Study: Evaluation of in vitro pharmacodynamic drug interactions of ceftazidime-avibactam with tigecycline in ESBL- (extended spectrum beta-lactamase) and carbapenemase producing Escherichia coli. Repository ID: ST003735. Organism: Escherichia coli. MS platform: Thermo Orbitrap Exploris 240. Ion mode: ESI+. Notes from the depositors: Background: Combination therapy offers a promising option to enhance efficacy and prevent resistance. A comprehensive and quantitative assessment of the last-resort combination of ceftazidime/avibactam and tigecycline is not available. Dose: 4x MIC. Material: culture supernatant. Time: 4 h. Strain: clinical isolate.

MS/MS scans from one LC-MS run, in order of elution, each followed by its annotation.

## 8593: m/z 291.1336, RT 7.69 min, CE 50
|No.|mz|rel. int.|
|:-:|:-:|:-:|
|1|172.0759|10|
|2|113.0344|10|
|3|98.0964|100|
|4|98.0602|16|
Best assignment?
Composition C15H19N2O4+; not identified further.
Annotated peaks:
  98.0602 C5H8NO+ loss of C10H11NO3
  98.0964 C6H12N+ loss of C9H7NO4
  113.0344 C4H5N2O2+ loss of C11H14O2
  172.0759 C11H10NO+ loss of C4H9NO3

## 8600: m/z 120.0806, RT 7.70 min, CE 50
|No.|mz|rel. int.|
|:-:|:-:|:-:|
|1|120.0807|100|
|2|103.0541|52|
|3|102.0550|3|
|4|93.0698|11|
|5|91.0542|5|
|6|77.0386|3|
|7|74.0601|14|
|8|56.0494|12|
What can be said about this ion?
Composition C8H10N+; not identified further. May be an in-source fragment.
Annotated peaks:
  56.0494 C3H6N+ loss of C5H4
  77.0386 C6H5+ loss of C2H5N
  91.0542 C7H7+ loss of CH3N
  93.0698 C7H9+ loss of HCN
  103.0541 C8H7+ loss of NH3
  120.0807 precursor

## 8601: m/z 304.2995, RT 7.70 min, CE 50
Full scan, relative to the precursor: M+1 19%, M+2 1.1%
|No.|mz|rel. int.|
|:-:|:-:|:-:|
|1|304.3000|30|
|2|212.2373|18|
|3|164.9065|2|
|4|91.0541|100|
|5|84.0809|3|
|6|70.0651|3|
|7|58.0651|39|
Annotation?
Composition C21H38N+; not identified further. Class: Benzene and substituted derivatives.
Annotated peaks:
  58.0651 C3H8N+
  91.0541 C7H7+
  212.2373 C14H30N+ loss of C7H8
  304.3000 precursor

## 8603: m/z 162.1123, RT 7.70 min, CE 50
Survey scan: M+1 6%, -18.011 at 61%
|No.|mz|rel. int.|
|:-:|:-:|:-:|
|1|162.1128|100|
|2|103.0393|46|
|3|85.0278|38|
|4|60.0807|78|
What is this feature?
Composition C7H16NO3+; not identified further. Class: Organonitrogen compounds.
Annotated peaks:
  60.0807 C3H10N+ loss of C4H6O3
  85.0278 C4H5O2+ loss of C3H11NO
  103.0393 C4H7O3+ loss of C3H9N
  162.1128 precursor

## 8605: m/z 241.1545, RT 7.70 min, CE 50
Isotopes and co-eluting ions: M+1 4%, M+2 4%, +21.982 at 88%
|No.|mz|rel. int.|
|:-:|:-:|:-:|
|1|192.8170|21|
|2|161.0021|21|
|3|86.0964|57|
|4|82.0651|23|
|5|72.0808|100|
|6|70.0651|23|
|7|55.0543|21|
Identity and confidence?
Composition C12H21N2O3+; not identified further. Class: Carboxylic acids and derivatives.
Annotated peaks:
  55.0543 C4H7+ loss of C8H14N2O3
  70.0651 C4H8N+ loss of C8H13NO3
  72.0808 C4H10N+ loss of C8H11NO3
  82.0651 C5H8N+ loss of C7H13NO3
  86.0964 C5H12N+ loss of C7H9NO3

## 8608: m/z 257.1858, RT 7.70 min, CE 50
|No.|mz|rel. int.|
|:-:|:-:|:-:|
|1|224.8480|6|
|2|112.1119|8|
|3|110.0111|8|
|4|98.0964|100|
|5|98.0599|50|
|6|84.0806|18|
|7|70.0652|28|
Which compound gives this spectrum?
Composition C13H25N2O3+; not identified further. Class: Carboxylic acids and derivatives.
Annotated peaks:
  70.0652 C4H8N+ loss of C9H17NO3
  84.0806 C5H10N+ loss of C8H15NO3
  98.0599 C5H8NO+ loss of C8H17NO2
  98.0964 C6H12N+ loss of C7H13NO3
  112.1119 C7H14N+ loss of C6H11NO3

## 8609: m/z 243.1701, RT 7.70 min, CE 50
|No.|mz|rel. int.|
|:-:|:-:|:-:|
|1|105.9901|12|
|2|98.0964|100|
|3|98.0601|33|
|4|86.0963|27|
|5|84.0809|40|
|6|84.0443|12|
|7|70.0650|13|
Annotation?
Composition C12H23N2O3+; not identified further.
Annotated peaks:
  70.0650 C4H8N+ loss of C8H15NO3
  84.0443 C4H6NO+ loss of C8H17NO2
  84.0809 C5H10N+ loss of C7H13NO3
  86.0963 C5H12N+ loss of C7H11NO3
  98.0601 C5H8NO+ loss of C7H15NO2
  98.0964 C6H12N+ loss of C6H11NO3

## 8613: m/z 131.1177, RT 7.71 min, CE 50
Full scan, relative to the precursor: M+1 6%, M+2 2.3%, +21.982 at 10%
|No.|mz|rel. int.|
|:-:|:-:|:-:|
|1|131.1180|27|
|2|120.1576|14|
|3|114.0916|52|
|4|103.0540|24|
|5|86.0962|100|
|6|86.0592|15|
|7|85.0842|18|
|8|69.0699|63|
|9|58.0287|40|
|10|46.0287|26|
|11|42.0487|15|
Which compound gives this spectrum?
Likely formula C6H14N2O ([M+H]+, ion C6H15N2O+). Class: Carboxylic acids and derivatives.
Annotated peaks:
  46.0287 CH4NO+ loss of C5H11N
  58.0287 C2H4NO+ loss of C4H11N
  69.0699 C5H9+ loss of CH6N2O
  86.0592 C4H8NO+ loss of C2H7N
  86.0962 C5H12N+ loss of CH3NO
  114.0916 C6H12NO+ loss of NH3
  131.1180 precursor
Ranked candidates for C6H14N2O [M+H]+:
  N-(5-aminopentyl)formamide, NCCCCCNC=O: 45%
  none of these: 55%
